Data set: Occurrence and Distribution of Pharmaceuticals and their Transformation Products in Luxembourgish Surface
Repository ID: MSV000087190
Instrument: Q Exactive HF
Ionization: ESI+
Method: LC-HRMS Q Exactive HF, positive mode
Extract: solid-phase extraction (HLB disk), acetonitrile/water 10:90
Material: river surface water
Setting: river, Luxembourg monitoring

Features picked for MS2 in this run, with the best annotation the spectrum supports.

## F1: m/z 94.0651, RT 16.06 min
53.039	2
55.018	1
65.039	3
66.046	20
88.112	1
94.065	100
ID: Ion formula C6H8N+; adduct and structure open. Class: Benzene and substituted derivatives.
Peaks: 53.039 = C4H5+ (C2H3N lost); 65.039 = C5H5+ (CH3N lost); 94.065 = C6H8N+ (precursor)

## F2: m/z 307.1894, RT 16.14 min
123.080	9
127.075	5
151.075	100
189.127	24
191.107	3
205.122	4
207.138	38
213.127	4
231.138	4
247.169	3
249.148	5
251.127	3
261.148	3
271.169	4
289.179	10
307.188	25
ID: Ion formula C18H27O4+; adduct and structure open.
Peaks: 123.080 = C8H11O+; 127.075 = C7H11O2+; 151.075 = C9H11O2+; 189.127 = C13H17O+; 207.138 = C13H19O2+; 249.148 = C15H21O3+ (C3H6O lost); 271.169 = C18H23O2+ (2 H2O lost); 289.179 = C18H25O3+ (H2O lost); 307.188 = C18H27O4+ (precursor)

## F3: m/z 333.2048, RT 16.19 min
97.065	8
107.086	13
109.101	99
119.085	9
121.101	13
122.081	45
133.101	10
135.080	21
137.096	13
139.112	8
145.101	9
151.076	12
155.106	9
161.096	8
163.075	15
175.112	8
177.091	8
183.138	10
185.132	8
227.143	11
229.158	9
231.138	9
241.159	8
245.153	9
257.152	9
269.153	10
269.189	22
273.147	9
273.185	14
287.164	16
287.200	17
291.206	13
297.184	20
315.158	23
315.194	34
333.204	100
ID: Ion formula C20H29O4+; adduct and structure open.
Peaks: 97.065 = C6H9O+; 107.086 = C8H11+; 109.101 = C8H13+; 119.085 = C9H11+; 121.101 = C9H13+; 133.101 = C10H13+; 135.080 = C9H11O+; 137.096 = C9H13O+; 139.112 = C9H15O+; 145.101 = C11H13+; 151.076 = C9H11O2+; 155.106 = C9H15O2+; 161.096 = C11H13O+; 163.075 = C10H11O2+; 175.112 = C12H15O+; 177.091 = C11H13O2+; 183.138 = C11H19O2+; 185.132 = C14H17+; 227.143 = C16H19O+; 229.158 = C16H21O+; 231.138 = C15H19O2+; 241.159 = C17H21O+ (C3H8O3 lost); 245.153 = C16H21O2+ (C4H8O2 lost); 269.153 = C18H21O2+ (C2H8O2 lost); 269.189 = C19H25O+ (CH2O2 + H2O lost); 273.147 = C17H21O3+ (C3H8O lost); 273.185 = C18H25O2+ (C2H4O2 lost); 287.164 = C18H23O3+ (C2H6O lost); 287.200 = C19H27O2+ (CH2O2 lost); 297.184 = C20H25O2+ (2 H2O lost); 315.194 = C20H27O3+ (H2O lost); 333.204 = C20H29O4+ (precursor)

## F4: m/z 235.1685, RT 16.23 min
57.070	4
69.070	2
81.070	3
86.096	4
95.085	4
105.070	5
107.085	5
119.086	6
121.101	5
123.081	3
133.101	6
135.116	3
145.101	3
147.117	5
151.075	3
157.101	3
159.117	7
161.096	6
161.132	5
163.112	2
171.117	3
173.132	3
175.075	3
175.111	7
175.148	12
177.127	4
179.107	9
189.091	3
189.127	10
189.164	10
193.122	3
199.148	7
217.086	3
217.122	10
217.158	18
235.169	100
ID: Formula only (level 4): ion C15H23O2+; adduct uncertain.
Peaks: 57.070 = C4H9+; 69.070 = C5H9+; 81.070 = C6H9+; 95.085 = C7H11+; 105.070 = C8H9+; 107.085 = C8H11+; 119.086 = C9H11+; 121.101 = C9H13+; 123.081 = C8H11O+; 133.101 = C10H13+; 135.116 = C10H15+; 145.101 = C11H13+ (C4H10O2 lost); 147.117 = C11H15+ (C4H8O2 lost); 151.075 = C9H11O2+ (C6H12 lost); 157.101 = C12H13+ (C3H10O2 lost); 159.117 = C12H15+ (C3H8O2 lost); 161.096 = C11H13O+ (C4H10O lost); 161.132 = C12H17+ (C3H6O2 lost); 163.112 = C11H15O+ (C4H8O lost); 171.117 = C13H15+ (C2H8O2 lost); 173.132 = C13H17+ (C2H6O2 lost); 175.111 = C12H15O+ (C3H8O lost); 175.148 = C13H19+ (C2H4O2 lost); 177.127 = C12H17O+ (C3H6O lost); 179.107 = C11H15O2+ (C4H8 lost); 189.127 = C13H17O+ (C2H6O lost); 189.164 = C14H21+ (CH2O2 lost); 193.122 = C12H17O2+ (C3H6 lost); 199.148 = C15H19+ (2 H2O lost); 217.158 = C15H21O+ (H2O lost); 235.169 = C15H23O2+ (precursor)

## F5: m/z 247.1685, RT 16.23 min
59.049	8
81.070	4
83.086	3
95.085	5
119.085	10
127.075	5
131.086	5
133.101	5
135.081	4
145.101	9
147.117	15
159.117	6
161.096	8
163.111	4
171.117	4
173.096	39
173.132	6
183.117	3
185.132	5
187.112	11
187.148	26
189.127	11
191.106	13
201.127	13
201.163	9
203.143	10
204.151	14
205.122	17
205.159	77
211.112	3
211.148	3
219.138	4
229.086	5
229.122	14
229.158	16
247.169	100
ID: Ion formula C16H23O2+; adduct and structure open.
Peaks: 59.049 = C3H7O+; 81.070 = C6H9+; 83.086 = C6H11+; 95.085 = C7H11+; 119.085 = C9H11+; 127.075 = C7H11O2+; 131.086 = C10H11+; 133.101 = C10H13+; 135.081 = C9H11O+; 145.101 = C11H13+; 147.117 = C11H15+; 159.117 = C12H15+ (C4H8O2 lost); 161.096 = C11H13O+ (C5H10O lost); 163.111 = C11H15O+ (C5H8O lost); 171.117 = C13H15+ (C3H8O2 lost); 173.096 = C12H13O+ (C4H10O lost); 173.132 = C13H17+ (C3H6O2 lost); 183.117 = C14H15+ (C2H8O2 lost); 185.132 = C14H17+ (C2H6O2 lost); 187.112 = C13H15O+ (C3H8O lost); 187.148 = C14H19+ (C2H4O2 lost); 189.127 = C13H17O+ (C3H6O lost); 191.106 = C12H15O2+ (C4H8 lost); 201.127 = C14H17O+ (C2H6O lost); 201.163 = C15H21+ (CH2O2 lost); 203.143 = C14H19O+ (C2H4O lost); 204.151 = C14H20O+•; 205.122 = C13H17O2+ (C3H6 lost); 205.159 = C14H21O+ (C2H2O lost); 211.148 = C16H19+ (2 H2O lost); 219.138 = C14H19O2+ (C2H4 lost); 229.158 = C16H21O+ (H2O lost); 247.169 = C16H23O2+ (precursor)
